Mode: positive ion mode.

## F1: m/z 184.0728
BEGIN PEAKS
• <mz>124.9998</mz><i>100</i> <C2H6O4P+>
• <mz>98.9845</mz><i>95</i> <H4O4P+>
• <mz>184.0735</mz><i>24</i> <C5H15NO4P+ precursor>
• <mz>86.0964</mz><i>8</i> <C5H12N+>
• <mz>116.9954</mz><i>6</i>
• <mz>104.1059</mz><i>5</i> <C5H14NO+ choline>
• <mz>80.9736</mz><i>2</i>
• <mz>95.0651</mz><i>2</i>
• <mz>126.0011</mz><i>2</i>
• <mz>138.9688</mz><i>2</i>
END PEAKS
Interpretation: Phosphocholine, C[N+](C)(C)CCOP(=O)([O-])O; C5H15NO4P, [M]+. No standard was run. Confidence 0.93. tR 18 s.
Chance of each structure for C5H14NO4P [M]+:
- Phosphocholine, C[N+](C)(C)CCOP(=O)([O-])O, p=93%
- other, p=7%

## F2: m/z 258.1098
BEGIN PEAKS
• <mz>124.9992</mz><i>100</i> <C2H6O4P+>
• <mz>184.0728</mz><i>62</i> <C5H15NO4P+ phosphocholine head group>
• <mz>104.1068</mz><i>44</i> <C5H14NO+ choline>
• <mz>98.9843</mz><i>22</i> <H4O4P+>
• <mz>86.0963</mz><i>10</i> <C5H12N+>
• <mz>185.0768</mz><i>6</i>
• <mz>166.0626</mz><i>5</i> <C5H13NO3P+ from *P(=O)([O-])OCC[N+](C)(C)C>
• <mz>258.1098</mz><i>3</i> <C8H21NO6P+ precursor>
• <mz>116.9926</mz><i>2</i>
• <mz>143.0112</mz><i>2</i>
END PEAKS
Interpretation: Level 2: Glycero-3-phosphocholine | C8H20NO6P | [M+H]+ | C[N+](C)(C)CCOP(=O)([O-])OCC(O)CO. tR 19 s.

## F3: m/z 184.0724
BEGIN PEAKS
• <mz>98.9837</mz><i>100</i> <H4O4P+>
• <mz>125.0001</mz><i>45</i> <C2H6O4P+>
• <mz>184.0725</mz><i>11</i> <C5H15NO4P+ precursor>
• <mz>104.1097</mz><i>11</i>
• <mz>116.9950</mz><i>8</i>
• <mz>91.0519</mz><i>4</i>
• <mz>126.0012</mz><i>4</i>
• <mz>107.0499</mz><i>4</i>
• <mz>136.0742</mz><i>2</i>
• <mz>170.9751</mz><i>2</i>
END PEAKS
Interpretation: Phosphocholine, C[N+](C)(C)CCOP(=O)([O-])O; C5H15NO4P, [M]+. No standard was run. Confidence 0.93. tR 20 s.
Chance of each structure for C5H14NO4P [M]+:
- Phosphocholine, C[N+](C)(C)CCOP(=O)([O-])O, p=93%
- other, p=7%

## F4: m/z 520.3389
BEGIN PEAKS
• <mz>184.0725</mz><i>100</i> <C5H15NO4P+>
• <mz>104.1075</mz><i>14</i> <C5H14NO+>
• <mz>520.3362</mz><i>10</i> <C26H51NO7P+ precursor>
• <mz>502.3282</mz><i>5</i> <C26H49NO6P+>
• <mz>337.2742</mz><i>5</i> <C21H37O3+>
• <mz>125.0009</mz><i>5</i>
• <mz>185.0770</mz><i>4</i>
• <mz>258.1074</mz><i>4</i>
• <mz>86.0978</mz><i>2</i>
• <mz>186.0788</mz><i>2</i>
END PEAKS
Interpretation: lysophosphatidylcholine; LPC 18:2; C26H50NO7P; [M+H]+. tR 381 s.

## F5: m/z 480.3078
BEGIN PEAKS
• <mz>339.2881</mz><i>100</i> <C21H39O3+>
• <mz>308.2922</mz><i>23</i>
• <mz>340.2947</mz><i>12</i>
• <mz>135.1148</mz><i>9</i>
• <mz>173.0225</mz><i>7</i>
• <mz>107.0862</mz><i>6</i> <C8H11+>
• <mz>97.1021</mz><i>5</i>
• <mz>247.2434</mz><i>4</i>
• <mz>309.2997</mz><i>4</i>
• <mz>407.0530</mz><i>4</i>
END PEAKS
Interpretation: [M+H]+ of LPE 18:1, C23H46NO7P (rule-based lipid annotation). tR 400 s.

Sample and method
Organism or sample type: Homo sapiens
Instrument: maXis
Study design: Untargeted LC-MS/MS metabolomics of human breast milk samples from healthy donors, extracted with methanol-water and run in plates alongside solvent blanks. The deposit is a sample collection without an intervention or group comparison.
Extract: methanol-water (4:1)
Material: breast milk
Method: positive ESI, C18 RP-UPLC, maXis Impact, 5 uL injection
Clinical group: healthy
Repository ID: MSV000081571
